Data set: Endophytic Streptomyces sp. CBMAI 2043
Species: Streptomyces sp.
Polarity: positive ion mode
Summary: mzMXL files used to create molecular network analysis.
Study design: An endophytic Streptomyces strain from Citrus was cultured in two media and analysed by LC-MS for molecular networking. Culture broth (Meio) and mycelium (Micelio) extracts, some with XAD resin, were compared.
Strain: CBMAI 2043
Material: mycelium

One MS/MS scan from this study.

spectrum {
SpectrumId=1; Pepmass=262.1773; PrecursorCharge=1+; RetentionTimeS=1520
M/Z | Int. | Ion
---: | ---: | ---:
55.0543 | 25 | C4H7+
57.0696 | 154 | C4H9+
69.0702 | 26 | C5H9+ loss of C11H15NO2
83.0490 | 52 | C5H7O+ loss of C11H17NO
83.0853 | 27 | C6H11+ loss of C10H13NO2
93.0686 | 39 | 
123.1147 | 22 | 
189.0914 | 110 | C12H13O2+ loss of C4H11N
219.1252 | 103 | C13H17NO2+•
223.2064 | 85 | 
225.1489 | 35 | 
232.1351 | 65 | 
245.1558 | 39 | 
262.1808 | 1000 | C16H24NO2+ (precursor)
}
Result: Ion formula C16H24NO2+; adduct and structure open. Estimated probability 0.97.
